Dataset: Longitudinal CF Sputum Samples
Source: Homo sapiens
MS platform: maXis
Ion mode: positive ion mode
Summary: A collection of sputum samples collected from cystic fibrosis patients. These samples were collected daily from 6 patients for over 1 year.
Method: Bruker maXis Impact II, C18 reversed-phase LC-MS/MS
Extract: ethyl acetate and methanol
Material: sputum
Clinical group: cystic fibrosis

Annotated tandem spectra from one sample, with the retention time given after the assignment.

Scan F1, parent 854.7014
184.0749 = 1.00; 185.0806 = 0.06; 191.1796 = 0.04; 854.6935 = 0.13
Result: ether phosphatidylcholine; PC O-42:3; C50H96NO7P; [M+H]+. RT = 11.5 min.
Assigned peaks: 191.1796 C14H23+; 854.6935 C50H97NO7P+ (precursor)

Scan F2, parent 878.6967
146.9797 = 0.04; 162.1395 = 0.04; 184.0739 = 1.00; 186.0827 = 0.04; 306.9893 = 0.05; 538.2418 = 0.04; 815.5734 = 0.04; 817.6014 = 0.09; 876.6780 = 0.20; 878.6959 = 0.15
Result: Ion C52H97NO7P+, likely [M+H]+ of C52H96NO7P; structure open. Class: Glycerophospholipids. Estimated probability 0.92. RT = 11.1 min

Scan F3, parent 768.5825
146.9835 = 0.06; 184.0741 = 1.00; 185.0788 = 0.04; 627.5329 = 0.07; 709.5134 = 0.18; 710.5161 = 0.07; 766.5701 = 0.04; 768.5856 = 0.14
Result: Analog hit: PC 36:1 | [M+Na]+ | delta -42.0106 | -C2H2O. (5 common, 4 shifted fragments) So [M+Na]+ of C42H84NO7P. Treat the relationship as a lead only. RT = 10.9 min.
Assigned peaks: 146.9835 C4H4O4P+; 709.5134 C39H75NaO7P+; 768.5856 C42H84NNaO7P+ (precursor)

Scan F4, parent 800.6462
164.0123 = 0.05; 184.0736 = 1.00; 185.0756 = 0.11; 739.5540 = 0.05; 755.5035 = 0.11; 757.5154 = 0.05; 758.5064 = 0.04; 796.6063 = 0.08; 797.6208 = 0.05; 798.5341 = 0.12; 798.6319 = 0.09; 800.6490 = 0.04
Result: Level 3: PC O-38:2 | C46H90NO7P | [M+H]+. RT = 11.6 min

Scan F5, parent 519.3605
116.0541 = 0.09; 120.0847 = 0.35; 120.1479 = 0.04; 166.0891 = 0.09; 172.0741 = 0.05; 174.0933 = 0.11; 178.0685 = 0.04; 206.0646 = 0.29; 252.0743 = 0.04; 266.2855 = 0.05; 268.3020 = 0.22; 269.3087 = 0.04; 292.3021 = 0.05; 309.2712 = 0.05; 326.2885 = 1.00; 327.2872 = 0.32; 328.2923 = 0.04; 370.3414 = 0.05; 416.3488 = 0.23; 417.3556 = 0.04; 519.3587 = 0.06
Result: Ion C30H51N2O3S+, likely [M+H]+ of C30H50N2O3S; structure open. Class: Carboxylic acids and derivatives. Estimated probability 0.95. RT = 10.1 min.
Ranked candidates for C30H50N2O3S [M+H]+: CCCCCCCCC=CCCCCCCCCNC(CS)C(=O)NC(Cc1ccccc1)C(=O)O (in silico) 21%; none of these 79%
Assigned peaks: 116.0541 C5H10NS+; 120.0847 C5H14NS+; 166.0891 C6H16NO2S+; 178.0685 C10H12NS+; 206.0646 C11H12NOS+; 266.2855 C18H36N+; 268.3020 C18H38N+; 292.3021 C20H38N+; 326.2885 C20H40NS+; 327.2872 C20H39O3+; 416.3488 C28H48S+•; 417.3556 C28H49S+; 519.3587 C30H51N2O3S+ (precursor)

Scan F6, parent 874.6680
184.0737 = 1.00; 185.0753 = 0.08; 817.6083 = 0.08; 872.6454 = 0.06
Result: Level 3: PC O-44:7 | C52H92NO7P | [M+H]+. RT = 9.5 min.
Assigned peaks: 817.6083 C49H86O7P+

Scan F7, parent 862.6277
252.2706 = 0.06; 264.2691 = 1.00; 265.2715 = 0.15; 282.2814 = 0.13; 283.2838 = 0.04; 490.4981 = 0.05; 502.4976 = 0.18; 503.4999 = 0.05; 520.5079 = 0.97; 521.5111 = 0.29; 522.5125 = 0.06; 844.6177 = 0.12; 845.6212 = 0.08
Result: [M+H]+ of Hex2Cer 18:1;O2/16:0, C46H87NO13; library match, given at the level the spectrum supports. Double-bond positions are not determined. RT = 10.7 min.
Assigned peaks: 252.2706 C17H34N+; 264.2691 C18H34N+; 282.2814 C18H36NO+; 490.4981 C33H64NO+; 502.4976 C34H64NO+; 520.5079 C34H66NO2+; 844.6177 C46H86NO12+

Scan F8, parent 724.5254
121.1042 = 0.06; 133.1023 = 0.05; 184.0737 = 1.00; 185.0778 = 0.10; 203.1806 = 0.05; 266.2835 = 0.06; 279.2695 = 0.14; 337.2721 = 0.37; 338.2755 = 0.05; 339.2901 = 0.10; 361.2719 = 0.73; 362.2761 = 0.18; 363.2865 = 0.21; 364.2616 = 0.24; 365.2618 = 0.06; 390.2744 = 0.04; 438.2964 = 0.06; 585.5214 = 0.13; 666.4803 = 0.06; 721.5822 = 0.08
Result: Composition C41H75NO7P+; not identified further. Estimated probability 0.99. RT = 9.8 min.
Assigned peaks: 133.1023 C10H13+; 203.1806 C15H23+; 266.2835 C18H36N+; 279.2695 C19H35O+; 337.2721 C21H37O3+; 339.2901 C21H39O3+; 361.2719 C23H37O3+; 390.2744 C20H41NO4P+; 438.2964 C21H45NO6P+; 585.5214 C39H69O3+

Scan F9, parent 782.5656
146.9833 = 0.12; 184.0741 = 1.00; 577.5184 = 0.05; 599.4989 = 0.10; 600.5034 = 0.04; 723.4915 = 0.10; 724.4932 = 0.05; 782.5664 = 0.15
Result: Composition C42H82NNaO8P+; not identified further. Class: Glycerophospholipids. Estimated probability 0.97. RT = 9.5 min.
Assigned peaks: 146.9833 C4H4O4P+; 723.4915 C39H73NaO8P+; 782.5664 C42H82NNaO8P+ (precursor)

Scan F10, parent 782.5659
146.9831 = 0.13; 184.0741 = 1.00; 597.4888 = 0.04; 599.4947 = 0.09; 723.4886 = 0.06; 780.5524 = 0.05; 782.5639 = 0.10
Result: [M+Na]+ of C42H82NO8P. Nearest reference: PC 34:1; the fit is partial. (phosphatidylcholine). RT = 11.4 min.
Assigned peaks: 146.9831 C4H4O4P+; 723.4886 C39H73NaO8P+; 782.5639 C42H82NNaO8P+ (precursor)

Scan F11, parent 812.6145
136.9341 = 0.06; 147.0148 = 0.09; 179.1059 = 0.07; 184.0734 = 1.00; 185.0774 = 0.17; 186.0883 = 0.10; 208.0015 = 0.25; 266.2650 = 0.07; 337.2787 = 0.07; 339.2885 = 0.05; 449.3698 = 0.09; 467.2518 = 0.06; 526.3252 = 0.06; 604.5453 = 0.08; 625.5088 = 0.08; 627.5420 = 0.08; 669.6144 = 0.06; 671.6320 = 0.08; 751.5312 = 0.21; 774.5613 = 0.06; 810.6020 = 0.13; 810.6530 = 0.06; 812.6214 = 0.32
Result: phosphatidylcholine; PC 38:3; C46H86NO8P; [M+H]+. RT = 11.7 min.
Assigned peaks: 179.1059 C11H15O2+; 186.0883 C5H17NO4P+; 339.2885 C21H39O3+; 604.5453 C35H75NO4P+; 671.6320 C45H83O3+; 812.6214 C46H87NO8P+ (precursor)

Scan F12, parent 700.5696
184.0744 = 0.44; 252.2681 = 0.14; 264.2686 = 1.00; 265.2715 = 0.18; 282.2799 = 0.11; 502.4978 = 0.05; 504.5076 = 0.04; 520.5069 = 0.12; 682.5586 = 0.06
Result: HexCer 18:1;O2/16:0, C40H77NO8, [M+H]+; hexosylceramide by its class-specific fragments. RT = 11.0 min.
Assigned peaks: 252.2681 C17H34N+; 264.2686 C18H34N+; 282.2799 C18H36NO+; 502.4978 C34H64NO+; 520.5069 C34H66NO2+; 682.5586 C40H76NO7+

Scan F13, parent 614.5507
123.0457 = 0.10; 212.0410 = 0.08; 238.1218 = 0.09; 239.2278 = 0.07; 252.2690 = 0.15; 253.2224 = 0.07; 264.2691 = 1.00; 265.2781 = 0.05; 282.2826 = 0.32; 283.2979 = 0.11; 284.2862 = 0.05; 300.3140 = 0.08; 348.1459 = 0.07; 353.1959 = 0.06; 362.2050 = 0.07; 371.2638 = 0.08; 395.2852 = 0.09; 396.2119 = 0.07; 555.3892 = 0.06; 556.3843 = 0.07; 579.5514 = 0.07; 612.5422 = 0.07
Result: [M+H]+ of Cer 40:5;O2, C40H71NO3. Estimated probability 0.95. RT = 12.1 min.
Assigned peaks: 252.2690 C17H34N+; 264.2691 C18H34N+; 283.2979 C19H39O+

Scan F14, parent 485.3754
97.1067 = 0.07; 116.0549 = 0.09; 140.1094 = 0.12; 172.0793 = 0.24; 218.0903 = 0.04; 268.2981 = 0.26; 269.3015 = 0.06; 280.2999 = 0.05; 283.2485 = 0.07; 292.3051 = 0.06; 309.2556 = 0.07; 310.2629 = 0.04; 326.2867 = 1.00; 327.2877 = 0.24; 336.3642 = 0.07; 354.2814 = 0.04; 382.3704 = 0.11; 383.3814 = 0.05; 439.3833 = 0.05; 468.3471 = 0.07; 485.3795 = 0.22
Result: Ion C27H53N2O3S+, likely [M+H]+ of C27H52N2O3S; structure open. Estimated probability 0.92. RT = 10.0 min.
Assigned peaks: 172.0793 C8H14NOS+; 268.2981 C18H38N+; 280.2999 C19H38N+; 309.2556 C18H33N2O2+; 326.2867 C20H40NS+; 336.3642 C23H46N+; 354.2814 C21H40NOS+; 382.3704 C24H48NO2+; 485.3795 C27H53N2O3S+ (precursor)

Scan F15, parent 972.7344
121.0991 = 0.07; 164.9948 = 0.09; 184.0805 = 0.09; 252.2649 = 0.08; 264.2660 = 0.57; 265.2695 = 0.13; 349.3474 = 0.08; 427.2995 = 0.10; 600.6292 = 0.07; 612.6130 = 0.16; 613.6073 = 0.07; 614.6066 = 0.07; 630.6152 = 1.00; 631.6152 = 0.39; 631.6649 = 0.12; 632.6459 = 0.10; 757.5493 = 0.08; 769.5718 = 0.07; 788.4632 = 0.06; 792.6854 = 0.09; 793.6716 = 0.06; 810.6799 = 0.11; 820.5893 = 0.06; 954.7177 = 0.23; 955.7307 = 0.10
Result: Ion C54H102NO13+, likely [M+H]+ of C54H101NO13; structure open. Class: Sphingolipids. Estimated probability 0.94. RT = 10.0 min.
Assigned peaks: 349.3474 C24H45O+; 427.2995 C31H39O+; 612.6130 C42H78NO+; 614.6066 C38H80NO4+; 630.6152 C42H80NO2+; 757.5493 C42H77O11+; 769.5718 C40H81O13+; 792.6854 C52H90NO4+; 810.6799 C48H92NO8+; 954.7177 C54H100NO12+; 955.7307 C54H101NO12+•

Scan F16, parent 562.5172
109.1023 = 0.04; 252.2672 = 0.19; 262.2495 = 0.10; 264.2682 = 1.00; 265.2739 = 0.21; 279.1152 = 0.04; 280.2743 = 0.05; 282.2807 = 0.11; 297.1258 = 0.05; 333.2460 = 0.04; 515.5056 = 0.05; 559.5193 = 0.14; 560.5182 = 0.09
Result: [M+H]+ of Cer 18:1;O2/18:2, C36H67NO3 (rule-based lipid annotation). RT = 11.6 min.
Assigned peaks: 109.1023 C8H13+; 252.2672 C17H34N+; 264.2682 C18H34N+; 282.2807 C18H36NO+
